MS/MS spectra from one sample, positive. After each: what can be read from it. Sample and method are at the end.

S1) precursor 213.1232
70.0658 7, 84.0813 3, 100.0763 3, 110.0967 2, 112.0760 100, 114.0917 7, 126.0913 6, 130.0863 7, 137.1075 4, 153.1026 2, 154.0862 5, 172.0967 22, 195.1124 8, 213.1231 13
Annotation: The ion is C10H17N2O3+. Confidence 0.99. Observed at 3.0 min.
Peak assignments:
  213.1231 C10H17N2O3+ precursor
  172.0967 C8H14NO3+ loss of C2H3N
  154.0862 C8H12NO2+ loss of C2H5NO
  130.0863 C6H12NO2+ loss of C4H5NO
  126.0913 C7H12NO+ loss of C3H5NO2
  114.0917 C6H12NO+ loss of C4H5NO2
  112.0760 C6H10NO+ loss of C4H7NO2
  70.0658 C4H8N+ loss of C6H9NO3

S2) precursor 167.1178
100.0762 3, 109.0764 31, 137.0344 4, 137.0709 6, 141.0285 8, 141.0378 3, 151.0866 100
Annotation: C9H15N2O+; most likely C9H14N2O as [M+H]+. No structure assigned. Confidence 0.95. Observed at 3.1 min.
Structure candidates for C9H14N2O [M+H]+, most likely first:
  18% CCc1ncc(C(C)C)[nH]c1=O (in silico)
  6% 3-methoxy-5-methyl-2-propan-2-ylpyrazine, COc1nc(C)cnc1C(C)C
  3% 3-methoxy-2-methyl-5-propan-2-ylpyrazine, COc1nc(C(C)C)cnc1C
  3% CCC(C)c1nccnc1OC
  70% none of these
Peak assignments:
  151.0866 C8H11N2O+ loss of CH4
  137.0709 C7H9N2O+ loss of C2H6
  109.0764 C6H9N2+ loss of C3H6O

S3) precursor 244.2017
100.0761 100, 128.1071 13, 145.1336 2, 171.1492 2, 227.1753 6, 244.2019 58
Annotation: C12H26N3O2+; most likely C12H25N3O2 as [M+H]+. No structure assigned. Class: Carboxylic acids and derivatives. Confidence 0.92. Observed at 3.2 min.
Structure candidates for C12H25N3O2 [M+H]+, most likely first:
  11% CCC(=O)NCCCCNCCCNC(C)=O (in silico)
  5% CCC(=O)NCCCNCCCCNC(C)=O (in silico)
  84% none of these
Peak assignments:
  244.2019 C12H26N3O2+ precursor
  227.1753 C12H23N2O2+ loss of NH3
  128.1071 C7H14NO+ loss of C5H12N2O
  100.0761 C5H10NO+ loss of C7H16N2O

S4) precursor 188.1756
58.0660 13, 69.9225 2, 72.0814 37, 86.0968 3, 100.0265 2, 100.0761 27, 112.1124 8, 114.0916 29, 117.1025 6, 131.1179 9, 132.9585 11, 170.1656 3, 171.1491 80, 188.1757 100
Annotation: [M+H]+ of C9H21N3O: N8-Acetylspermidine, CC(=O)NCCCCNCCCN. Class: Carboximidic acids and derivatives. Confidence 0.95. Observed at 3.2 min.
Structure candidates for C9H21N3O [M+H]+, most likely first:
  95% N8-Acetylspermidine, CC(=O)NCCCCNCCCN
  5% none of these
Peak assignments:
  188.1757 C9H22N3O+ precursor
  171.1491 C9H19N2O+ loss of NH3
  170.1656 C9H20N3+ loss of H2O
  131.1179 C6H15N2O+ (*NCCCCNC(C)=O)
  117.1025 C5H13N2O+ loss of C4H9N
  114.0916 C6H12NO+ (*CCCCNC(C)=O)
  112.1124 C7H14N+ loss of C2H8N2O
  100.0761 C5H10NO+ (*CCCNC(C)=O)
  86.0968 C5H12N+ loss of C4H10N2O
  72.0814 C4H10N+ loss of C5H12N2O
  58.0660 C3H8N+ loss of C6H14N2O

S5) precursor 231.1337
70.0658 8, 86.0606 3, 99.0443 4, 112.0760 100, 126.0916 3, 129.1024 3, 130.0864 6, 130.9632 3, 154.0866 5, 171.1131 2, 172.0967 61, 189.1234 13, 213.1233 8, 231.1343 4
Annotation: C10H19N2O4+; most likely C10H18N2O4 as [M+H]+. No structure assigned. Class: Carboxylic acids and derivatives. Confidence 0.95. Observed at 3.2 min.
Peak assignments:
  231.1343 C10H19N2O4+ precursor
  213.1233 C10H17N2O3+ loss of H2O
  189.1234 C8H17N2O3+ loss of C2H2O
  172.0967 C8H14NO3+ loss of C2H5NO
  154.0866 C8H12NO2+ loss of C2H7NO2
  130.0864 C6H12NO2+ loss of C4H7NO2
  112.0760 C6H10NO+ loss of C4H9NO3
  99.0443 C5H7O2+ loss of C5H12N2O2
  70.0658 C4H8N+ loss of C6H11NO4

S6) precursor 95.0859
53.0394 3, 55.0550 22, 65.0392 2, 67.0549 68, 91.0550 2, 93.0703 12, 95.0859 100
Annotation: The ion is C7H11+. Confidence 1.00. Observed at 3.2 min.
Structure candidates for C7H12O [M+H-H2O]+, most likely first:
  13% 2E,4Z-Heptadien-1-ol, CCC=CC=CCO
  87% none of these
Peak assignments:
  95.0859 C7H11+ precursor
  67.0549 C5H7+ loss of C2H4
  55.0550 C4H7+ loss of C3H4
  53.0394 C4H5+ loss of C3H6

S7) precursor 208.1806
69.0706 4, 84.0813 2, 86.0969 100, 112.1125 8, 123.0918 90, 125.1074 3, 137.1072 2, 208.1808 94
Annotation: The ion is C12H22N3+. Confidence 1.00. Observed at 3.3 min.
Peak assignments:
  208.1808 C12H22N3+ precursor
  123.0918 C7H11N2+ loss of C5H11N
  112.1125 C7H14N+ loss of C5H8N2
  86.0969 C5H12N+ loss of C7H10N2
  69.0706 C5H9+ loss of C7H13N3

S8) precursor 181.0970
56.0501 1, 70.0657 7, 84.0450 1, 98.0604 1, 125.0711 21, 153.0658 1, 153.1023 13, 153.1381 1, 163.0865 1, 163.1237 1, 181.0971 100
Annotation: The ion is C9H13N2O2+. Possibly formed in the source. Confidence 1.00. Observed at 3.3 min.
Peak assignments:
  181.0971 C9H13N2O2+ precursor
  163.0865 C9H11N2O+ loss of H2O
  153.1023 C8H13N2O+ loss of CO
  153.0658 C7H9N2O2+ loss of C2H4
  125.0711 C6H9N2O+ loss of C3H4O
  84.0450 C4H6NO+ loss of C5H7NO
  70.0657 C4H8N+ loss of C5H5NO2
  56.0501 C3H6N+ loss of C6H7NO2

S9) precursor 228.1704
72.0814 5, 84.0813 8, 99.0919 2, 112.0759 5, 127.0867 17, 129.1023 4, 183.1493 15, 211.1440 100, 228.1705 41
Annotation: C11H22N3O2+; most likely C11H21N3O2 as [M+H]+. No structure assigned. Confidence 0.91. Observed at 3.3 min.
Structure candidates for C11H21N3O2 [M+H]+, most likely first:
  18% 3-(4-aminobutyl)-6-propan-2-ylpiperazine-2,5-dione, CC(C)C1NC(=O)C(CCCCN)NC1=O (in silico)
  82% none of these
Peak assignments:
  228.1705 C11H22N3O2+ precursor
  211.1440 C11H19N2O2+ loss of NH3
  183.1493 C10H19N2O+ loss of CH3NO
  127.0867 C6H11N2O+ loss of C5H11NO
  112.0759 C6H10NO+ loss of C5H12N2O
  84.0813 C5H10N+ loss of C6H12N2O2
  72.0814 C4H10N+ loss of C7H12N2O2

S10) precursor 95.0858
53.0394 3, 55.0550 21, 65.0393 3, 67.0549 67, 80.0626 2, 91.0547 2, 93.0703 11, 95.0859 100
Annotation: The ion is C7H11+. Confidence 1.00. Observed at 3.4 min.
Structure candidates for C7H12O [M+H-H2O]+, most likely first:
  13% 2E,4Z-Heptadien-1-ol, CCC=CC=CCO
  87% none of these
Peak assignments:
  95.0859 C7H11+ precursor
  67.0549 C5H7+ loss of C2H4
  65.0393 C5H5+ loss of C2H6
  55.0550 C4H7+ loss of C3H4
  53.0394 C4H5+ loss of C3H6

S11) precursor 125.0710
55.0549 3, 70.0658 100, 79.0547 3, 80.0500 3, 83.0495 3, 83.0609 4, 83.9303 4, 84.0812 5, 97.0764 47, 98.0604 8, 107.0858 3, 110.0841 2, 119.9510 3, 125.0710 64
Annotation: The ion is C6H9N2O+. Confidence 0.91. Observed at 3.4 min.
Peak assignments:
  125.0710 C6H9N2O+ precursor
  98.0604 C5H8NO+ loss of HCN
  97.0764 C5H9N2+ loss of CO
  83.0609 C4H7N2+ loss of C2H2O
  70.0658 C4H8N+ loss of C2HNO

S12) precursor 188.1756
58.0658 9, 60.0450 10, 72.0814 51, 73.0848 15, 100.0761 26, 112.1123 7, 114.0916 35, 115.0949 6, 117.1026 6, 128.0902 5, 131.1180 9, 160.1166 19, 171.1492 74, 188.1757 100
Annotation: [M+H]+ of C9H21N3O: N8-Acetylspermidine, CC(=O)NCCCCNCCCN. Confidence 0.93. Observed at 3.5 min.
Structure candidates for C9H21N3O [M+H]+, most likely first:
  93% N8-Acetylspermidine, CC(=O)NCCCCNCCCN
  7% none of these
Peak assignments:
  188.1757 C9H22N3O+ precursor
  171.1492 C9H19N2O+ loss of NH3
  131.1180 C6H15N2O+ (*NCCCCNC(C)=O)
  117.1026 C5H13N2O+ loss of C4H9N
  114.0916 C6H12NO+ (*CCCCNC(C)=O)
  112.1123 C7H14N+ loss of C2H8N2O
  100.0761 C5H10NO+ (*CCCNC(C)=O)
  72.0814 C4H10N+ loss of C5H12N2O
  60.0450 C2H6NO+ loss of C7H16N2
  58.0658 C3H8N+ loss of C6H14N2O

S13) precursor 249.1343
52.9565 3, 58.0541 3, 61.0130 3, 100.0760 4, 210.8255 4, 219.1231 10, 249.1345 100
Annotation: Not annotated. Observed at 3.5 min.

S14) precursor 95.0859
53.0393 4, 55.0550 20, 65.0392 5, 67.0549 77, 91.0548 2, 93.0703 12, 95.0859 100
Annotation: The ion is C7H11+. Confidence 1.00. Observed at 3.6 min.
Structure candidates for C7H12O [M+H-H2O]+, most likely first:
  13% 2E,4Z-Heptadien-1-ol, CCC=CC=CCO
  87% none of these
Peak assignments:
  95.0859 C7H11+ precursor
  67.0549 C5H7+ loss of C2H4
  65.0392 C5H5+ loss of C2H6
  55.0550 C4H7+ loss of C3H4
  53.0393 C4H5+ loss of C3H6

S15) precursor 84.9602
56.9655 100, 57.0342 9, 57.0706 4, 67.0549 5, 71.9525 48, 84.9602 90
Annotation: No confident match or formula. Observed at 3.6 min.

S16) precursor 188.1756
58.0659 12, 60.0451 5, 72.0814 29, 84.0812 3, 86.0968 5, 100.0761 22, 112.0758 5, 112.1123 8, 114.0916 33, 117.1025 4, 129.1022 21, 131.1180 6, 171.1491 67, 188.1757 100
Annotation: [M+H]+ of C9H21N3O: N8-Acetylspermidine, CC(=O)NCCCCNCCCN. Class: Carboximidic acids and derivatives. Confidence 0.94. Observed at 3.6 min.
Structure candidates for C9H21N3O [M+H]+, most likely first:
  94% N8-Acetylspermidine, CC(=O)NCCCCNCCCN
  6% none of these
Peak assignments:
  188.1757 C9H22N3O+ precursor
  171.1491 C9H19N2O+ loss of NH3
  131.1180 C6H15N2O+ (*NCCCCNC(C)=O)
  129.1022 C6H13N2O+ (*NCCCCNC(C)=O)
  117.1025 C5H13N2O+ loss of C4H9N
  114.0916 C6H12NO+ (*CCCCNC(C)=O)
  112.1123 C7H14N+ loss of C2H8N2O
  100.0761 C5H10NO+ (*CCCNC(C)=O)
  86.0968 C5H12N+ loss of C4H10N2O
  84.0812 C5H10N+ loss of C4H12N2O
  72.0814 C4H10N+ loss of C5H12N2O
  60.0451 C2H6NO+ loss of C7H16N2
  58.0659 C3H8N+ loss of C6H14N2O

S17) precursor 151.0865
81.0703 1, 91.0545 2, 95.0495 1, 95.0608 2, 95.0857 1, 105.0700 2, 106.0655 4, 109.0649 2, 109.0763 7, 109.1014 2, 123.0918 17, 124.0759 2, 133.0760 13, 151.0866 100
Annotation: The ion is C8H11N2O+. Confidence 1.00. Observed at 3.7 min.
Peak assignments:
  151.0866 C8H11N2O+ precursor
  133.0760 C8H9N2+ loss of H2O
  124.0759 C7H10NO+ loss of HCN
  123.0918 C7H11N2+ loss of CO
  109.0763 C6H9N2+ loss of C2H2O
  109.0649 C7H9O+ loss of CH2N2
  106.0655 C7H8N+ loss of CH3NO
  95.0857 C7H11+ loss of CN2O
  95.0608 C5H7N2+ loss of C3H4O
  95.0495 C6H7O+ loss of C2H4N2
  91.0545 C7H7+ loss of CH4N2O
  81.0703 C6H9+ loss of C2H2N2O

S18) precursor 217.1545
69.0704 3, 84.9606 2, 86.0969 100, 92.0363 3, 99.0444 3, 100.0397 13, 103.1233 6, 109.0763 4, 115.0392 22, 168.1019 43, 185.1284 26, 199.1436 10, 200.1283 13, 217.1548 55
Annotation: C10H21N2O3+; most likely C10H20N2O3 as [M+H]+. No structure assigned. Class: Carboxylic acids and derivatives. Confidence 0.99. Observed at 3.7 min.
Structure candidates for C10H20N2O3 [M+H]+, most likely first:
  14% COC(=O)CCC(=O)NCCCCCN (in silico)
  86% none of these
Peak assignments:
  217.1548 C10H21N2O3+ precursor
  200.1283 C10H18NO3+ loss of NH3
  185.1284 C9H17N2O2+ loss of CH4O
  168.1019 C9H14NO2+ loss of CH7NO
  115.0392 C5H7O3+ loss of C5H14N2
  103.1233 C5H15N2+ loss of C5H6O3
  100.0397 C4H6NO2+ loss of C6H15NO
  86.0969 C5H12N+ loss of C5H9NO3

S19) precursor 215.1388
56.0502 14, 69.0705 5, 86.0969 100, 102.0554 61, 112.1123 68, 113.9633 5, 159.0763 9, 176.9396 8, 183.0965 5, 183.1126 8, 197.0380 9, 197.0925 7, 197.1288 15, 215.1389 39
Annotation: C10H19N2O3+; most likely C10H18N2O3 as [M+H]+. No structure assigned. Class: Carboxylic acids and derivatives. Confidence 0.86. Observed at 3.7 min.
Peak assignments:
  215.1389 C10H19N2O3+ precursor
  197.1288 C10H17N2O2+ loss of H2O
  183.1126 C9H15N2O2+ loss of CH4O
  159.0763 C6H11N2O3+ loss of C4H8
  112.1123 C7H14N+ loss of C3H5NO3
  102.0554 C4H8NO2+ loss of C6H11NO
  86.0969 C5H12N+ loss of C5H7NO3
  69.0705 C5H9+ loss of C5H10N2O3
  56.0502 C3H6N+ loss of C7H13NO3

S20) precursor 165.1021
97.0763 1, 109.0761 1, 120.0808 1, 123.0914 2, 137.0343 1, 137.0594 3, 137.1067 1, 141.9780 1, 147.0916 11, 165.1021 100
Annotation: C9H13N2O+; most likely C9H12N2O as [M+H]+. No structure assigned. Confidence 0.92. Observed at 3.7 min.
Structure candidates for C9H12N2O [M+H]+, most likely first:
  21% 3-hydroxy-8-methyl-2H,3H,4H-pyrido[1,2-a]pyrimidin-1-ium, CC1=CC2=NCC(O)CN2C=C1
  7% 9-methyl-3,4-dihydro-2H-pyrido[1,2-a]pyrimidin-3-ol, CC1=CC=CN2CC(O)CN=C12
  72% none of these
Peak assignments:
  165.1021 C9H13N2O+ precursor
  147.0916 C9H11N2+ loss of H2O
  123.0914 C7H11N2+ loss of C2H2O
  120.0808 C8H10N+ loss of CH3NO
  109.0761 C6H9N2+ loss of C3H4O
  97.0763 C5H9N2+ loss of C4H4O

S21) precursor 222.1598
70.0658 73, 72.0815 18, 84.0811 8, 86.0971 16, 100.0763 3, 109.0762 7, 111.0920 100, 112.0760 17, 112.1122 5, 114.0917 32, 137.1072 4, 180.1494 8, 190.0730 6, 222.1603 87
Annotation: Best ion formula, uncertain: C12H20N3O+. Confidence 0.81. Observed at 3.7 min.
Peak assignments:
  222.1603 C12H20N3O+ precursor
  180.1494 C10H18N3+ loss of C2H2O
  114.0917 C6H12NO+ loss of C6H8N2
  112.1122 C7H14N+ loss of C5H6N2O
  112.0760 C6H10NO+ loss of C6H10N2
  111.0920 C6H11N2+ loss of C6H9NO
  109.0762 C6H9N2+ loss of C6H11NO
  86.0971 C5H12N+ loss of C7H8N2O
  84.0811 C5H10N+ loss of C7H10N2O
  72.0815 C4H10N+ loss of C8H10N2O
  70.0658 C4H8N+ loss of C8H12N2O

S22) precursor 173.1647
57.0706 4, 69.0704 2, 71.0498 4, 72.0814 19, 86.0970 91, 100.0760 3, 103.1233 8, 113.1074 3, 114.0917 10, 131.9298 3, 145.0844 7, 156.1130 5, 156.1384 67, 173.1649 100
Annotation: C9H21N2O+; most likely C9H20N2O as [M+H]+. No structure assigned. Class: Carboximidic acids and derivatives. Confidence 0.96. Observed at 3.7 min.
Structure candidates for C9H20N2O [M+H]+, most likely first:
  11% N-(5-aminopentyl)butanamide, CCCC(=O)NCCCCCN (in silico)
  5% N-(5-aminopentyl)-2-methylpropanamide, CC(C)C(=O)NCCCCCN
  84% none of these
Peak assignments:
  173.1649 C9H21N2O+ precursor
  156.1384 C9H18NO+ loss of NH3
  114.0917 C6H12NO+ loss of C3H9N
  103.1233 C5H15N2+ loss of C4H6O
  86.0970 C5H12N+ loss of C4H9NO
  72.0814 C4H10N+ loss of C5H11NO
  71.0498 C4H7O+ loss of C5H14N2
  57.0706 C4H9+ loss of C5H12N2O

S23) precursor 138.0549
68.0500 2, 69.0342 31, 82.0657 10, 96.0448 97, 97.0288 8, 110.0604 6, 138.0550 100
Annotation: The ion is C7H8NO2+. Possibly formed in the source. Confidence 1.00. Observed at 3.8 min.
Peak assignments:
  138.0550 C7H8NO2+ precursor
  110.0604 C6H8NO+ loss of CO
  97.0288 C5H5O2+ loss of C2H3N
  96.0448 C5H6NO+ loss of C2H2O
  82.0657 C5H8N+ loss of C2O2
  69.0342 C4H5O+ loss of C3H3NO

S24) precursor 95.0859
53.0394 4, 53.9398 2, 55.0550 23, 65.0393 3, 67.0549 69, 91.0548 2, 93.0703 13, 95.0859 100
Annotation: The ion is C7H11+. Confidence 1.00. Observed at 3.8 min.
Structure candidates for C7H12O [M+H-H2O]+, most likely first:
  13% 2E,4Z-Heptadien-1-ol, CCC=CC=CCO
  87% none of these
Peak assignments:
  95.0859 C7H11+ precursor
  67.0549 C5H7+ loss of C2H4
  55.0550 C4H7+ loss of C3H4
  53.0394 C4H5+ loss of C3H6

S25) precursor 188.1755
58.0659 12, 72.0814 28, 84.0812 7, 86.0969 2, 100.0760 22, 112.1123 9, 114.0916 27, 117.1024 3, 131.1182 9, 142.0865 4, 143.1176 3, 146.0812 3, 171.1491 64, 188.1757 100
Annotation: Neutral formula C9H21N3O ([M+H]+); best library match N8-Acetylspermidine, SMILES CC(O)=NCCCCNCCCN. The isomer N1-Acetylspermidine (CC(=O)NCCCNCCCCN) fits about as well. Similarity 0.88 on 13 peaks. Observed at 3.8 min.
Peak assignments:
  188.1757 C9H22N3O+ precursor
  171.1491 C9H19N2O+ loss of NH3
  143.1176 C7H15N2O+ loss of C2H7N
  131.1182 C6H15N2O+ loss of C3H7N
  114.0916 C6H12NO+ loss of C3H10N2
  112.1123 C7H14N+ loss of C2H8N2O
  100.0760 C5H10NO+ loss of C4H12N2
  84.0812 C5H10N+ loss of C4H12N2O
  72.0814 C4H10N+ loss of C5H12N2O
  58.0659 C3H8N+ loss of C6H14N2O

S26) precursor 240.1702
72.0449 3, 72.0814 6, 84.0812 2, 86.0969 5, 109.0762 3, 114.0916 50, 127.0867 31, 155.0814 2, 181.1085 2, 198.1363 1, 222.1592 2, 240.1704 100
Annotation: The ion is C12H22N3O2+. Confidence 0.99. Observed at 3.8 min.
Peak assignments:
  240.1704 C12H22N3O2+ precursor
  127.0867 C6H11N2O+ loss of C6H11NO
  114.0916 C6H12NO+ loss of C6H10N2O
  109.0762 C6H9N2+ loss of C6H13NO2
  86.0969 C5H12N+ loss of C7H10N2O2
  72.0814 C4H10N+ loss of C8H12N2O2
  72.0449 C3H6NO+ loss of C9H16N2O

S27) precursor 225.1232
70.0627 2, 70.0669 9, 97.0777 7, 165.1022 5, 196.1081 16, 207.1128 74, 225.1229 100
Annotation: The ion is C11H17N2O3+. Another ion of the same compound would help confirm this. Confidence 0.91. Observed at 3.8 min.
Peak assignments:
  225.1229 C11H17N2O3+ precursor
  207.1128 C11H15N2O2+ loss of H2O
  165.1022 C9H13N2O+ loss of C2H4O2

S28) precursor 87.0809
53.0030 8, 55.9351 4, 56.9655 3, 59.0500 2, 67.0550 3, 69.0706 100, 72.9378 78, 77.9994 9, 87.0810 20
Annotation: The ion is C5H11O+. Confidence 0.92. Observed at 4.0 min.
Structure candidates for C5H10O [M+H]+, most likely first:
  18% Cyclopentanol, OC1CCCC1
  5% 2-methyl-3-buten-2-ol, C=CC(C)(C)O
  5% 2-Methyltetrahydrofuran, CC1CCCO1
  3% 3-Methyl-3-buten-2-ol, (R)-, C=C(C)C(C)O
  69% none of these
Peak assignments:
  87.0810 C5H11O+ precursor
  69.0706 C5H9+ loss of H2O

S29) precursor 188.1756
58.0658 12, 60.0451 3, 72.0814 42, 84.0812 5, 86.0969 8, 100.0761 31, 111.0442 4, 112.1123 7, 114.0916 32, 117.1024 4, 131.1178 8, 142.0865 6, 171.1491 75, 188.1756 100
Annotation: [M+H]+ of C9H21N3O: N8-Acetylspermidine, CC(=O)NCCCCNCCCN. Class: Carboximidic acids and derivatives. Confidence 0.95. Observed at 4.0 min.
Structure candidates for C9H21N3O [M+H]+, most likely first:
  95% N8-Acetylspermidine, CC(=O)NCCCCNCCCN
  5% none of these
Peak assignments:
  188.1756 C9H22N3O+ precursor
  171.1491 C9H19N2O+ loss of NH3
  131.1178 C6H15N2O+ (*NCCCCNC(C)=O)
  117.1024 C5H13N2O+ loss of C4H9N
  114.0916 C6H12NO+ (*CCCCNC(C)=O)
  112.1123 C7H14N+ loss of C2H8N2O
  100.0761 C5H10NO+ (*CCCNC(C)=O)
  86.0969 C5H12N+ loss of C4H10N2O
  84.0812 C5H10N+ loss of C4H12N2O
  72.0814 C4H10N+ loss of C5H12N2O
  60.0451 C2H6NO+ loss of C7H16N2
  58.0658 C3H8N+ loss of C6H14N2O

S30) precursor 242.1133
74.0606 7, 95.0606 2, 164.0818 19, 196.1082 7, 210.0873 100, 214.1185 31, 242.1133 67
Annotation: The ion is C10H16N3O4+. Confidence 1.00. Observed at 4.0 min.
Peak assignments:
  242.1133 C10H16N3O4+ precursor
  214.1185 C9H16N3O3+ loss of CO
  210.0873 C9H12N3O3+ loss of CH4O
  196.1082 C9H14N3O2+ loss of CH2O2
  164.0818 C8H10N3O+ loss of C2H6O3
  74.0606 C3H8NO+ loss of C7H8N2O3

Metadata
Organism or sample type: Caenorhabditis elegans
Mass spectrometer: Q Exactive HF
Study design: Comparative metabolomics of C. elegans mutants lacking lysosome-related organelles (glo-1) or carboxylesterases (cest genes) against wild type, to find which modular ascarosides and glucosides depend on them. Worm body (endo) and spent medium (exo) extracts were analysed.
Genotype: wild type (N2)
Material: spent medium (exo-metabolome)
Method: MS2 acquisition: top5
Title: Modular metabolite assembly in C. elegans depends on carboxylesterases and formation of lysosome-related organelles
Keywords: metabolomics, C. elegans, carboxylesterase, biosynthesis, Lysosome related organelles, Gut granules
